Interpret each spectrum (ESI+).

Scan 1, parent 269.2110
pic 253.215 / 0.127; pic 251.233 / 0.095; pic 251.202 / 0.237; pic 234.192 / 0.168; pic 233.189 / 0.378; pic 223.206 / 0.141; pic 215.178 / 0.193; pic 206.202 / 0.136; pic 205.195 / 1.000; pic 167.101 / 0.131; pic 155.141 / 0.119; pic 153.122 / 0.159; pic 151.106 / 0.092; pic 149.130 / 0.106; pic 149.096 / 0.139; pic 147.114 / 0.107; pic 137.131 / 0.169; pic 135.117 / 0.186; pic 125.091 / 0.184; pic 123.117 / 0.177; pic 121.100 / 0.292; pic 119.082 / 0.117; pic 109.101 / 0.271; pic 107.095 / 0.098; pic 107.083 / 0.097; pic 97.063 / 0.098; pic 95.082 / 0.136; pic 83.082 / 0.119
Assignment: Ion formula C16H29O3+; adduct and structure open. Retention 6.1 min.
Assigned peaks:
- 109.101: C8H13+ (C8H16O3 lost)
- 121.100: C9H13+ (C7H16O3 lost)
- 123.117: C9H15+ (C7H14O3 lost)
- 135.117: C10H15+ (C6H14O3 lost)
- 205.195: C15H25+ (CH2O2 + H2O lost)
- 215.178: C16H23+ (3 H2O lost)
- 233.189: C16H25O+ (2 H2O lost)

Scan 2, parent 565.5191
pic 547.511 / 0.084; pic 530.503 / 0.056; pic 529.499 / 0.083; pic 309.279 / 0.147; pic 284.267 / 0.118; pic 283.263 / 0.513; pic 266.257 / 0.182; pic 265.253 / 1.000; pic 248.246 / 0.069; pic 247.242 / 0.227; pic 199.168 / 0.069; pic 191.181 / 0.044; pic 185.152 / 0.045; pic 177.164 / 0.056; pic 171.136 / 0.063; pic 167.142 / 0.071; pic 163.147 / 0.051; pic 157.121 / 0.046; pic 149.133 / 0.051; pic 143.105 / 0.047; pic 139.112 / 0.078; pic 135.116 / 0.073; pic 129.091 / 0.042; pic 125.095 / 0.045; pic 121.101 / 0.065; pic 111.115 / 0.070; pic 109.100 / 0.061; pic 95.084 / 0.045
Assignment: Ion formula C36H69O4+; adduct and structure open. Retention 7.8 min.
Assigned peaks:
- 109.100: C8H13+
- 121.101: C9H13+
- 125.095: C8H13O+
- 129.091: C7H13O2+
- 135.116: C10H15+
- 139.112: C9H15O+
- 143.105: C8H15O2+
- 149.133: C11H17+
- 157.121: C9H17O2+
- 163.147: C12H19+
- 167.142: C11H19O+
- 171.136: C10H19O2+
- 177.164: C13H21+
- 185.152: C11H21O2+
- 199.168: C12H23O2+
- 247.242: C18H31+
- 265.253: C18H33O+
- 283.263: C18H35O2+
- 309.279: C20H37O2+

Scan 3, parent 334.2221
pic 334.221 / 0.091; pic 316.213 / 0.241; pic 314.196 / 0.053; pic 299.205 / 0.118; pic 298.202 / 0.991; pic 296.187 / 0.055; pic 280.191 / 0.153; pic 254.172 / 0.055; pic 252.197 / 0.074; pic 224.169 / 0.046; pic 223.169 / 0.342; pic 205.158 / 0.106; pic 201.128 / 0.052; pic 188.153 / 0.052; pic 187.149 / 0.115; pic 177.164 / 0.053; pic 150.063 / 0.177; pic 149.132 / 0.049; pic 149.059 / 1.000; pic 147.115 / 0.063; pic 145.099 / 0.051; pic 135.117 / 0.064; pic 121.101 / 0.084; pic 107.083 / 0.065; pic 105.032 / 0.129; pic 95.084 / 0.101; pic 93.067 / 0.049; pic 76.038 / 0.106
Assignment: Ion C16H32NO6+, likely [M+H]+ of C16H31NO6; structure open. Retention 2.7 min.
Assigned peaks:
- 76.038: C2H6NO2+
- 121.101: C9H13+
- 147.115: C11H15+ (C5H17NO6 lost)
- 149.059: C9H9O2+ (C7H23NO4 lost)
- 149.132: C11H17+ (C5H15NO6 lost)
- 177.164: C13H21+ (C3H11NO6 lost)
- 205.158: C14H21O+ (C2H11NO5 lost)
- 223.169: C14H23O2+ (C2H9NO4 lost)
- 280.191: C16H26NO3+ (3 H2O lost)
- 298.202: C16H28NO4+ (2 H2O lost)
- 334.221: C16H32NO6+ precursor

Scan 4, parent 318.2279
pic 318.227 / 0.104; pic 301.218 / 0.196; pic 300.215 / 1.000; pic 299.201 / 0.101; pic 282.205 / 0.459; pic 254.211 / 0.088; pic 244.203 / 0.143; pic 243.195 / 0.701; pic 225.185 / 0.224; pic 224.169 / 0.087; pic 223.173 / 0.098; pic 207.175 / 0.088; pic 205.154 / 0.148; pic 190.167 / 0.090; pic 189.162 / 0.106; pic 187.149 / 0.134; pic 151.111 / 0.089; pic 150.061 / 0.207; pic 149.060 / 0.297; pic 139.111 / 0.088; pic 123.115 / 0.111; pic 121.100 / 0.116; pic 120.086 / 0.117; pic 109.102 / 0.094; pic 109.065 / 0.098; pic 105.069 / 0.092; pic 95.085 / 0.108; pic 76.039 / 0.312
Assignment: Tentative composition C16H32NO5+. Retention 3.8 min.
Assigned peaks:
- 76.039: C2H6NO2+
- 95.085: C7H11+
- 105.069: C8H9+
- 109.065: C7H9O+
- 121.100: C9H13+ (C7H19NO5 lost)
- 139.111: C9H15O+ (C7H17NO4 lost)
- 149.060: C9H9O2+ (C7H23NO3 lost)
- 151.111: C10H15O+ (C6H17NO4 lost)
- 189.162: C14H21+ (C2H11NO5 lost)
- 225.185: C14H25O2+ (C2H7NO3 lost)
- 243.195: C14H27O3+ (C2H5NO2 lost)
- 254.211: C15H28NO2+ (CH2O2 + H2O lost)
- 282.205: C16H28NO3+ (2 H2O lost)
- 300.215: C16H30NO4+ (H2O lost)

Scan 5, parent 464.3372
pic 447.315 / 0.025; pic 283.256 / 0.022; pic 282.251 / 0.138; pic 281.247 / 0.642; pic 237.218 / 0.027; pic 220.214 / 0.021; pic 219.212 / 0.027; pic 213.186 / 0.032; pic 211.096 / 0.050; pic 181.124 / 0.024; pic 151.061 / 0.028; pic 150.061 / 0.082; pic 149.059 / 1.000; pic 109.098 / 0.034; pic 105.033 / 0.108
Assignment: Ion C27H46NO5+, likely [M+NH4]+ of C27H42O5; structure open. Retention 8.5 min.
Assigned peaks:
- 105.033: C7H5O+
- 149.059: C9H9O2+
- 211.096: C11H15O4+
- 281.247: C18H33O2+ (C9H13NO3 lost)
Chance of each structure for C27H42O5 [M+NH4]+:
- CCCCCCC=CCCCCCCCC(=O)OCCOCCOC(=O)c1ccccc1 (in silico) 0.22
- other 0.78

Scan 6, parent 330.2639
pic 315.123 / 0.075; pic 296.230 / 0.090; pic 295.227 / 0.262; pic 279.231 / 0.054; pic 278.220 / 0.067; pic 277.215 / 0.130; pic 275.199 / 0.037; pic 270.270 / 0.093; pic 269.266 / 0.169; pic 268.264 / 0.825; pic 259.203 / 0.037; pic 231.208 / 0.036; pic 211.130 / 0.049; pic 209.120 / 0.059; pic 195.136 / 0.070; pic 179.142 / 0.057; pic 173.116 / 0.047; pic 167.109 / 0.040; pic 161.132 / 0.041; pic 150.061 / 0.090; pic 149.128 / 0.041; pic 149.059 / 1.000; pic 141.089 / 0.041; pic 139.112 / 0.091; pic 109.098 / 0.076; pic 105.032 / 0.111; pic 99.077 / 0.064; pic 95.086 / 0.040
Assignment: Ion formula C18H36NO4+; adduct and structure open. Retention 5.4 min.
Assigned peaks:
- 95.086: C7H11+
- 139.112: C9H15O+ (C9H21NO3 lost)
- 149.059: C9H9O2+ (C9H27NO2 lost)
- 161.132: C12H17+ (C6H19NO4 lost)
- 173.116: C9H17O3+ (C9H19NO lost)
- 179.142: C12H19O+ (C6H17NO3 lost)
- 268.264: C17H34NO+ (CH2O3 lost)
- 277.215: C18H29O2+ (2 H2O + NH3 lost)
- 295.227: C18H31O3+ (H2O + NH3 lost)

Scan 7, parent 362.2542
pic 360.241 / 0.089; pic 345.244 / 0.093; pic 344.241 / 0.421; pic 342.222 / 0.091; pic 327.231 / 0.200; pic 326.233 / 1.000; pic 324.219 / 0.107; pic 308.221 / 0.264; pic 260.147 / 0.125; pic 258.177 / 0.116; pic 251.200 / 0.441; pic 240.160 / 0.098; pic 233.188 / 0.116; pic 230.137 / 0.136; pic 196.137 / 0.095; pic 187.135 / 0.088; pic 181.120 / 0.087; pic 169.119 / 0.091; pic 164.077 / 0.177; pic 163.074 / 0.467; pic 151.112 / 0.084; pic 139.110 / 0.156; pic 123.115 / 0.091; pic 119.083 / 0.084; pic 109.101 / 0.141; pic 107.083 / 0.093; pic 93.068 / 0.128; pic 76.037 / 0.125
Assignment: Tentative composition C18H36NO6+. Retention 3.7 min.
Assigned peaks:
- 109.101: C8H13+
- 139.110: C9H15O+
- 163.074: C10H11O2+ (C8H25NO4 lost)
- 181.120: C11H17O2+ (C7H19NO4 lost)
- 230.137: C11H20NO4+ (C7H16O2 lost)
- 233.188: C16H25O+ (C2H11NO5 lost)
- 251.200: C16H27O2+ (C2H9NO4 lost)
- 260.147: C12H22NO5+ (C6H14O lost)
- 308.221: C18H30NO3+ (3 H2O lost)
- 326.233: C18H32NO4+ (2 H2O lost)
- 344.241: C18H34NO5+ (H2O lost)

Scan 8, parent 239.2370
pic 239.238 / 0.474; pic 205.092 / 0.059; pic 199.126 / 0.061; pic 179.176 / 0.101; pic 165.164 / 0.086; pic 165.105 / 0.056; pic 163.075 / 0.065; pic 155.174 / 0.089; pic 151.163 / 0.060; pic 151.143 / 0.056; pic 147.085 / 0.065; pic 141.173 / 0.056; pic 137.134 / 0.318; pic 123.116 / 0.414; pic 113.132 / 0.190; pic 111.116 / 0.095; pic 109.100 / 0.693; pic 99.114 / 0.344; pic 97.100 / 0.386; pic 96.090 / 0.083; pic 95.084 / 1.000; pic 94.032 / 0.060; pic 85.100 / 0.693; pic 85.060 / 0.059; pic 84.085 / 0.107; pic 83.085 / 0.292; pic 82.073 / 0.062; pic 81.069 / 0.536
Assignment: Ion formula C16H31O+; adduct and structure open. Class: Fatty Acyls. Retention 7.7 min.
Assigned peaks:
- 81.069: C6H9+ (C10H22O lost)
- 83.085: C6H11+ (C10H20O lost)
- 85.100: C6H13+ (C10H18O lost)
- 95.084: C7H11+ (C9H20O lost)
- 97.100: C7H13+ (C9H18O lost)
- 109.100: C8H13+ (C8H18O lost)
- 111.116: C8H15+ (C8H16O lost)
- 113.132: C8H17+ (C8H14O lost)
- 123.116: C9H15+ (C7H16O lost)
- 165.164: C12H21+ (C4H10O lost)
- 239.238: C16H31O+ precursor

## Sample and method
Organism: Homo sapiens
Mass spectrometer: maXis
Preparation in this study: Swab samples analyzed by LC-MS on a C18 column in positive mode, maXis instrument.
Sample: material: skin swab, ear; method: C18 column, positive mode, maXis
Project: Surferbiome London
